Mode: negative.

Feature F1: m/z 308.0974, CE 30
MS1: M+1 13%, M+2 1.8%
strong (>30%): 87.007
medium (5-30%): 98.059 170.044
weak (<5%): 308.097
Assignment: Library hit: N-acetylneuraminate; C11H19NO9; [M-H]-; CC(=O)NC1C(O)CC(O)(C(=O)O)OC1C(O)C(O)CO. The spectrum does not separate it from Aceneuramic acid (CC(=O)NC(C(O)CC(=O)C(=O)O)C(O)C(O)C(O)CO). Observed at 1.0 min.
Assigned peaks: m/z 308.097 C11H18NO9- (precursor); m/z 170.044 C7H8NO4- loss of C4H10O5

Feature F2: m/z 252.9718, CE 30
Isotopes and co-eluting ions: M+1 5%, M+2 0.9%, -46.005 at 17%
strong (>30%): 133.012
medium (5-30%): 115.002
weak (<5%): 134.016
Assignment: Ion formula C4H7NaO9P-; adduct and structure open. Another ion of the same compound would help confirm this. (p = 0.94). Observed at 1.0 min.
Assigned peaks: m/z 133.012 C4H5O5- loss of H2NaO4P

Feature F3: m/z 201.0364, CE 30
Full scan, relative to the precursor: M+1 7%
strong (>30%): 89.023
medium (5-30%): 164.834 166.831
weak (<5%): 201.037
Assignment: No confident match or formula. Observed at 1.5 min.

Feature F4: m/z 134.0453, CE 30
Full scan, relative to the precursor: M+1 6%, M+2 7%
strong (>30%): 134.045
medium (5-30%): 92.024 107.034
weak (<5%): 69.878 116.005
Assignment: Ion formula C4H8NO4-; adduct and structure open. (p = 0.93). Observed at 1.6 min.
Assigned peaks: m/z 134.045 C4H8NO4- (precursor); m/z 107.034 C3H7O4- loss of HCN

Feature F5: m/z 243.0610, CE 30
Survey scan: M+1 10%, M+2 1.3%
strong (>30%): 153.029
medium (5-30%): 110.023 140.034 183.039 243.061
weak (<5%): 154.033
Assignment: Pseudouridine, C9H12N2O6, [M-H]-, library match (level 2). SMILES O=c1[nH]cc(C2OC(CO)C(O)C2O)c(=O)[nH]1 Stereochemistry is not determined. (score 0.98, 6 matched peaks). Observed at 1.9 min.
Assigned peaks: m/z 243.061 C9H11N2O6- (precursor); m/z 183.039 C7H7N2O4- loss of C2H4O2; m/z 153.029 C6H5N2O3- loss of C3H6O3; m/z 140.034 C6H6NO3- loss of C3H5NO3

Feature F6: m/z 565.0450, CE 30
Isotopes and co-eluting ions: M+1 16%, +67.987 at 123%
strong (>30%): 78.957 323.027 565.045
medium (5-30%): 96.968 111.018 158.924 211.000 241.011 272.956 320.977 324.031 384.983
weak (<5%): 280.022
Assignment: Neutral formula C15H24N2O17P2 ([M-H]-); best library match Uridine diphosphate glucose, SMILES P(=O)(O)(OCC1OC(n2ccc(=O)[nH]c2=O)C(O)C1O)OP(=O)(O)OC1OC(CO)C(O)C(O)C1O. Isomers are not excluded. Observed at 2.3 min.
Assigned peaks: m/z 565.045 C15H23N2O17P2- (precursor); m/z 384.983 C9H11N2O11P2- loss of C6H12O6; m/z 241.011 C6H10O8P-; m/z 211.000 C5H8O7P-

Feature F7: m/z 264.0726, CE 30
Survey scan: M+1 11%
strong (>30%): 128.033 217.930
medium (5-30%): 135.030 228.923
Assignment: Unassigned. Observed at 2.4 min.

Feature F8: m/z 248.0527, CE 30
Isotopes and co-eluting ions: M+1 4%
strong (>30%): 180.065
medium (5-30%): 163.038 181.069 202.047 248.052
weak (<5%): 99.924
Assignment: Ion formula C10H11NNaO5-; adduct and structure open. Another ion of the same compound would help confirm this. (p = 0.92). Observed at 3.4 min.
Assigned peaks: m/z 248.052 C10H11NNaO5- (precursor); m/z 202.047 C9H9NNaO3- loss of CH2O2; m/z 180.065 C9H10NO3- loss of CHNaO2; m/z 163.038 C9H7O3- loss of CH4NNaO2

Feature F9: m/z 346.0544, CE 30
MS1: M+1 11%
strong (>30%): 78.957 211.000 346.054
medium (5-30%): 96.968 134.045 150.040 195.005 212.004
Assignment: 3'-AMP, Nc1ncnc2c1ncn2C1OC(CO)C(OP(=O)(O)O)C1O or a close isomer (C10H14N5O7P, [M-H]-). Class: Purine nucleotides. (p = 0.95). Observed at 4.2 min.
Ranked candidates for C10H14N5O7P [M-H]-: 2'-Adenylic acid, Nc1ncnc2c1ncn2C1OC(CO)C(O)C1OP(=O)(O)O 30%; 3'-AMP, Nc1ncnc2c1ncn2C1OC(CO)C(OP(=O)(O)O)C1O 30%; adenosine 5'-monophosphate, Nc1ncnc2c1ncn2C1OC(COP(=O)(O)O)C(O)C1O 5%; Nc1ncnc2c1ncn2C1OC(CO)C2OP(O)(O)(O)OC21 4%; not listed 31%
Assigned peaks: m/z 346.054 C10H13N5O7P- (precursor); m/z 211.000 C5H8O7P- loss of C5H5N5; m/z 195.005 C5H8O6P- loss of C5H5N5O; m/z 134.045 C4H8NO4-

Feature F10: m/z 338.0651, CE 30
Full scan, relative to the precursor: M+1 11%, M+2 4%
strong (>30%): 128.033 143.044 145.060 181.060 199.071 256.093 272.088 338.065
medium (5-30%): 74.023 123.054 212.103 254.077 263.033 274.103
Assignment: Likely formula C10H17N3O8S ([M-H]-, ion C10H16N3O8S-). Class: Carboxylic acids and derivatives. (p = 0.95). Observed at 5.6 min.
Ranked candidates for C10H17N3O8S [M-H]-: NC(CCC(=O)NC(CS(=O)O)C(=O)NCC(=O)O)C(=O)O 57%; not listed 43%
Assigned peaks: m/z 338.065 C10H16N3O8S- (precursor); m/z 274.103 C10H16N3O6- loss of O2S; m/z 272.088 C10H14N3O6- loss of H2O2S; m/z 263.033 C8H11N2O6S- loss of C2H5NO2; m/z 256.093 C10H14N3O5- loss of H2O3S; m/z 254.077 C10H12N3O5- loss of H4O3S; m/z 212.103 C9H14N3O3- loss of CH2O5S; m/z 199.071 C8H11N2O4- loss of C2H5NO4S; m/z 181.060 C8H9N2O3- loss of C2H7NO5S; m/z 145.060 C5H9N2O3- loss of C5H7NO5S; m/z 143.044 C5H7N2O3- loss of C5H9NO5S; m/z 128.033 C5H6NO3-

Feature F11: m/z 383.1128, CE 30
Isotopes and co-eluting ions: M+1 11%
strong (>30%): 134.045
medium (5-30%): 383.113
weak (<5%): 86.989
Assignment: Putatively S-adenosylhomocysteine (C14H20N6O5S, [M-H]-): Nc1ncnc2c1ncn2C1OC(CSCCC(N)C(=O)O)C(O)C1O. Observed at 6.5 min.

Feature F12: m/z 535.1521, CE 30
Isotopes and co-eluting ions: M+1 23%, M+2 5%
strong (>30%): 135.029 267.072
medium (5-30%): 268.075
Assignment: Ion formula C20H23N8O10-; adduct and structure open. (p = 0.99). Observed at 8.0 min.

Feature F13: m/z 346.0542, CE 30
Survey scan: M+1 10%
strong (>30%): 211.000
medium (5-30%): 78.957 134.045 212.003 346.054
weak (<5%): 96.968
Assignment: 3'-AMP, Nc1ncnc2c1ncn2C1OC(CO)C(OP(=O)(O)O)C1O or a close isomer (C10H14N5O7P, [M-H]-). (p = 0.94). Observed at 8.0 min.
Ranked candidates for C10H14N5O7P [M-H]-: 2'-Adenylic acid, Nc1ncnc2c1ncn2C1OC(CO)C(O)C1OP(=O)(O)O 30%; 3'-AMP, Nc1ncnc2c1ncn2C1OC(CO)C(OP(=O)(O)O)C1O 30%; adenosine 5'-monophosphate, Nc1ncnc2c1ncn2C1OC(COP(=O)(O)O)C(O)C1O 5%; Nc1ncnc2c1ncn2C1OC(CO)C2OP(O)(O)(O)OC21 4%; not listed 31%
Assigned peaks: m/z 346.054 C10H13N5O7P- (precursor); m/z 211.000 C5H8O7P- loss of C5H5N5

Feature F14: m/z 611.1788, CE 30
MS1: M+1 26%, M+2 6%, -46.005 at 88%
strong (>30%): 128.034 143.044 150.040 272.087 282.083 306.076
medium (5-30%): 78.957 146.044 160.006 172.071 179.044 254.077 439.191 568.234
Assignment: Ion formula C21H27N10O12-; adduct and structure open. Another ion of the same compound would help confirm this. (p = 0.95). Observed at 8.0 min.
Assigned peaks: m/z 439.191 C18H27N6O7- loss of C3N4O5; m/z 282.083 C11H8N9O-; m/z 254.077 C10H12N3O5-; m/z 179.044 C8H7N2O3-; m/z 172.071 C6H10N3O3-; m/z 146.044 C5H8NO4-; m/z 143.044 C5H7N2O3-; m/z 128.034 C5H6NO3-

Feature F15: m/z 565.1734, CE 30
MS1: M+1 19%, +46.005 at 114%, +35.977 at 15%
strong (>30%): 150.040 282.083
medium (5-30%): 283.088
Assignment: Ion formula C20H25N10O10-; adduct and structure open. (p = 0.99). Observed at 8.0 min.

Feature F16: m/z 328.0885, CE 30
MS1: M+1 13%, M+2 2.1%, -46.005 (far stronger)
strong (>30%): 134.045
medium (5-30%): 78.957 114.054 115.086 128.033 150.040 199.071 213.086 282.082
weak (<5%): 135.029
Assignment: Ion formula C11H14N5O7-; adduct and structure open. Another ion of the same compound would help confirm this. (p = 0.98). Observed at 8.0 min.
Assigned peaks: m/z 282.082 C10H12N5O5- loss of CH2O2; m/z 213.086 C9H13N2O4- loss of C2HN3O3; m/z 199.071 C8H11N2O4- loss of C3H3N3O3; m/z 135.029 C4H7O5- loss of C7H7N5O2

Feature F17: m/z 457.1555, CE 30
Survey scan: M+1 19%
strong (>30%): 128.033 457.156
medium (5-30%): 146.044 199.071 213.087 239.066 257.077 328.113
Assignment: Likely formula C18H26N4O10 ([M-H]-, ion C18H25N4O10-). (p = 0.97). Observed at 8.0 min.
Ranked candidates for C18H26N4O10 [M-H]-: CC(NC(=O)C1CCC(=O)N1)C(=O)NC(CCC(=O)O)C(=O)NC(CCC(=O)O)C(=O)O (in silico) 20%; not listed 80%
Assigned peaks: m/z 457.156 C18H25N4O10- (precursor); m/z 328.113 C13H18N3O7- loss of C5H7NO3; m/z 257.077 C10H13N2O6-; m/z 239.066 C10H11N2O5-; m/z 213.087 C9H13N2O4-; m/z 199.071 C8H11N2O4-; m/z 146.044 C5H8NO4-

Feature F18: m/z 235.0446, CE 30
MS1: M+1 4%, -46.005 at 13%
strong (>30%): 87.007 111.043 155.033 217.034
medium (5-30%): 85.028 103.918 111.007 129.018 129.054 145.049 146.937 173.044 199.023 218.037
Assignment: Ion formula C8H11O8-; adduct and structure open. (p = 0.97). Observed at 8.0 min.
Assigned peaks: m/z 217.034 C8H9O7- loss of H2O; m/z 199.023 C8H7O6- loss of 2 H2O; m/z 173.044 C7H9O5- loss of CH2O3; m/z 155.033 C7H7O4- loss of CH4O4; m/z 145.049 C6H9O4- loss of C2H2O4; m/z 129.054 C6H9O3- loss of C2H2O5; m/z 129.018 C5H5O4- loss of C3H6O4

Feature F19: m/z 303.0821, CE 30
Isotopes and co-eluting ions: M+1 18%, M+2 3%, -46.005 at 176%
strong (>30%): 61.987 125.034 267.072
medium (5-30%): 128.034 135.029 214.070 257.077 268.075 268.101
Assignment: Ion formula C11H15N2O8-; adduct and structure open. (p = 0.97). Observed at 8.0 min.
Assigned peaks: m/z 257.077 C10H13N2O6- loss of CH2O2; m/z 214.070 C9H12NO5- loss of C2H3NO3; m/z 135.029 C4H7O5- loss of C7H8N2O3; m/z 128.034 C5H6NO3- loss of C6H9NO5; m/z 125.034 C5H5N2O2- loss of C6H10O6

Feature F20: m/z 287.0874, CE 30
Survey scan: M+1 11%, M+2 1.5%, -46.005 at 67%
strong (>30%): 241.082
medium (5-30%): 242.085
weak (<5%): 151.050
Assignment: Ion formula C11H15N2O7-; adduct and structure open. Class: Pyrimidine nucleosides. (p = 1.00). Observed at 8.0 min.
Assigned peaks: m/z 241.082 C10H13N2O5- loss of CH2O2; m/z 151.050 C7H7N2O2- loss of C4H8O5

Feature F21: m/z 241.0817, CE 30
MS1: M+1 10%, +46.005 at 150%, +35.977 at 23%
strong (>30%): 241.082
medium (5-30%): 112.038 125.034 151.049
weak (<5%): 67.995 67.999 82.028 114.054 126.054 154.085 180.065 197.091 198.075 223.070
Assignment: Likely formula C10H14N2O5 ([M-H]-, ion C10H13N2O5-). (p = 0.97). Observed at 8.0 min.
Ranked candidates for C10H14N2O5 [M-H]-: Thymidine, Cc1cn(C2CC(O)C(CO)O2)c(=O)[nH]c1=O 30%; CC(=O)C1=NC(=O)N(C2CC(O)C(CO)O2)C1 5%; Cn1cc(C2CC(O)C(CO)O2)c(O)nc1=O 5%; not listed 60%
Assigned peaks: m/z 241.082 C10H13N2O5- (precursor); m/z 223.070 C10H11N2O4- loss of H2O; m/z 198.075 C9H12NO4- loss of HNCO; m/z 197.091 C9H13N2O3- loss of CO2; m/z 180.065 C9H10NO3- loss of CH3NO2; m/z 154.085 C8H12NO2- loss of C2HNO3; m/z 151.049 C7H7N2O2- loss of C3H6O3; m/z 125.034 C5H5N2O2- loss of C5H8O3

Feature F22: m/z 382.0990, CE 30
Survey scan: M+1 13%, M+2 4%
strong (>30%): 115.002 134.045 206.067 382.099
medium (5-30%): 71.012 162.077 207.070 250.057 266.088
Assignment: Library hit: S-N6-succinyladenosine; C14H17N5O8; [M-H]-; O=C(O)CC(Nc1ncnc2c1ncn2C1OC(CO)C(O)C1O)C(=O)O. Observed at 8.0 min.
Assigned peaks: m/z 382.099 C14H16N5O8- (precursor); m/z 266.088 C10H12N5O4- loss of C4H4O4; m/z 250.057 C9H8N5O4- loss of C5H8O4; m/z 206.067 C8H8N5O2- loss of C6H8O6

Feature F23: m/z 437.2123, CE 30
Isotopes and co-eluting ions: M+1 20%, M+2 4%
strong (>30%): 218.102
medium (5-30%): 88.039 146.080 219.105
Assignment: Ion formula C18H33N2O10-; adduct and structure open. (p = 1.00). Observed at 8.1 min.
Assigned peaks: m/z 218.102 C9H16NO5-; m/z 146.080 C6H12NO3-

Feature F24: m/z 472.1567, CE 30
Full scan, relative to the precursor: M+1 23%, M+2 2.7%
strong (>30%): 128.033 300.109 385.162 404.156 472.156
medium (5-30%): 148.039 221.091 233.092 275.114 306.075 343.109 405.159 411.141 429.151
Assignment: Likely formula C20H23N7O7 ([M-H]-, ion C20H22N7O7-). (p = 0.99). Observed at 8.1 min.
Ranked candidates for C20H23N7O7 [M-H]-: N=c1nc(O)c2c([nH]1)N=CC(CNc1ccc(C(=O)NC(CCC(=O)O)C(=O)O)cc1)N2CO 14%; CN1C(=O)c2nc(N)nc(=O)n2CC1CNc1ccc(C(=O)NC(CCC(=O)O)C(=O)O)cc1 7%; Nc1nc(O)c2c(n1)NC(CNc1ccc(C(=O)NC(CCC(=O)O)C(=O)O)cc1)CN2C=O 4%; not listed 75%
Assigned peaks: m/z 472.156 C20H22N7O7- (precursor); m/z 429.151 C19H21N6O6- loss of HNCO; m/z 404.156 C18H22N5O6- loss of C2N2O; m/z 385.162 C18H21N6O4- loss of C2HNO3; m/z 300.109 C14H14N5O3- loss of C6H8N2O4; m/z 275.114 C13H15N4O3- loss of C7H7N3O4; m/z 233.092 C12H13N2O3-; m/z 221.091 C11H13N2O3-; m/z 148.039 C8H6NO2-

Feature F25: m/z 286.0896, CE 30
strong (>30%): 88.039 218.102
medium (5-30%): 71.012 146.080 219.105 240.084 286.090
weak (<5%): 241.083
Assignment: Ion formula C10H17NNaO7-; adduct and structure open. Another ion of the same compound would help confirm this. (p = 0.98). Observed at 8.1 min.
Assigned peaks: m/z 286.090 C10H17NNaO7- (precursor); m/z 240.084 C9H15NNaO5- loss of CH2O2; m/z 218.102 C9H16NO5- loss of CHNaO2; m/z 146.080 C6H12NO3- loss of C4H5NaO4

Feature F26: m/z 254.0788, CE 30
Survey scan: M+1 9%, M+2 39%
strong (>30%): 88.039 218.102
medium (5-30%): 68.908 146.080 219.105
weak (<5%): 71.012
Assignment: [M+Cl]- of C9H17NO5: pantothenic acid, CC(C)(CO)C(O)C(=O)NCCC(=O)O. Another ion of the same compound would help confirm this. (p = 0.90). Observed at 8.1 min.
Assigned peaks: m/z 218.102 C9H16NO5- loss of HCl; m/z 146.080 C6H12NO3- loss of C3H5ClO2

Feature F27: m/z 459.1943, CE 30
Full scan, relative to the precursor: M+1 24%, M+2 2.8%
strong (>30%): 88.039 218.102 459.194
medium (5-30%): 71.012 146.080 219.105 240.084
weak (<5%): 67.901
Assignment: Ion formula C18H32N2NaO10-; adduct and structure open. Another ion of the same compound would help confirm this. (p = 0.98). Observed at 8.1 min.
Assigned peaks: m/z 459.194 C18H32N2NaO10- (precursor); m/z 240.084 C9H15NNaO5-; m/z 218.102 C9H16NO5-; m/z 146.080 C6H12NO3-

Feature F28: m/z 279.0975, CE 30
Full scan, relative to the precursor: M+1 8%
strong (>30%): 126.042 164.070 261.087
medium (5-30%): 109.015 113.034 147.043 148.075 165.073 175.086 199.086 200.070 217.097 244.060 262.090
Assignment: Putatively Asp-Phe (C13H16N2O5, [M-H]-): NC(CC(=O)O)C(=O)NC(Cc1ccccc1)C(=O)O. Observed at 8.2 min.
Assigned peaks: m/z 261.087 C13H13N2O4- loss of H2O; m/z 244.060 C13H10NO4- loss of H2O + NH3; m/z 217.097 C12H13N2O2- loss of CH2O3; m/z 200.070 C12H10NO2- loss of CH5NO3; m/z 199.086 C12H11N2O- loss of CH4O4; m/z 175.086 C10H11N2O- loss of C3H4O4; m/z 164.070 C9H10NO2- loss of C4H5NO3; m/z 148.075 C9H10NO- loss of C4H5NO4; m/z 147.043 C9H7O2- loss of C4H8N2O3

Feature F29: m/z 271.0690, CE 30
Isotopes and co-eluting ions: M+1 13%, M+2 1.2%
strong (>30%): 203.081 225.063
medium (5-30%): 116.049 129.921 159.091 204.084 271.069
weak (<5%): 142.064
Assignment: Ion formula C12H12N2NaO4-; adduct and structure open. Another ion of the same compound would help confirm this. (p = 0.98). Observed at 8.2 min.
Assigned peaks: m/z 271.069 C12H12N2NaO4- (precursor); m/z 225.063 C11H10N2NaO2- loss of CH2O2; m/z 203.081 C11H11N2O2- loss of CHNaO2; m/z 159.091 C10H11N2- loss of C2HNaO4; m/z 142.064 C10H8N- loss of C2H4NNaO4

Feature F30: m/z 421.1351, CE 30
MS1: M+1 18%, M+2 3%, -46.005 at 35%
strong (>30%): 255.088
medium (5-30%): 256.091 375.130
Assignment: Ion formula C18H21N4O8-; adduct and structure open. (p = 1.00). Observed at 8.3 min.
Assigned peaks: m/z 375.130 C17H19N4O6- loss of CH2O2; m/z 255.088 C13H11N4O2- loss of C5H10O6

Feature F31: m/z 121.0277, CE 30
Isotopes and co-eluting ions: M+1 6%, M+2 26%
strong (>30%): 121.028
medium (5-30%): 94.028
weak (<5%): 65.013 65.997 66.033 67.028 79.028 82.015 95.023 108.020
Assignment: Not annotated. Observed at 8.5 min.

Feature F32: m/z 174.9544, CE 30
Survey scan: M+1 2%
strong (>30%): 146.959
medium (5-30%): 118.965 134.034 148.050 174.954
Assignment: Unknown. Observed at 8.6 min.

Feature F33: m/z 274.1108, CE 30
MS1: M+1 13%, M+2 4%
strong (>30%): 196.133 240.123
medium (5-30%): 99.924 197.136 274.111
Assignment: Likely formula C12H21NO4S ([M-H]-, ion C12H20NO4S-). (p = 0.97). Observed at 8.6 min.
Assigned peaks: m/z 274.111 C12H20NO4S- (precursor); m/z 240.123 C12H18NO4- loss of H2S; m/z 196.133 C11H18NO2- loss of CH2O2S

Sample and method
Sample origin: Homo sapiens
This injection: method: negative mode, HSS T3 reversed phase; material: colorectal cancer cells; strain: RKO; genotype: wild type (negative control shRNA); time: 72 h pyruvate deprivation; treatment: nicotinamide 10 mM for 6 h, then pyruvate deprivation
Dataset: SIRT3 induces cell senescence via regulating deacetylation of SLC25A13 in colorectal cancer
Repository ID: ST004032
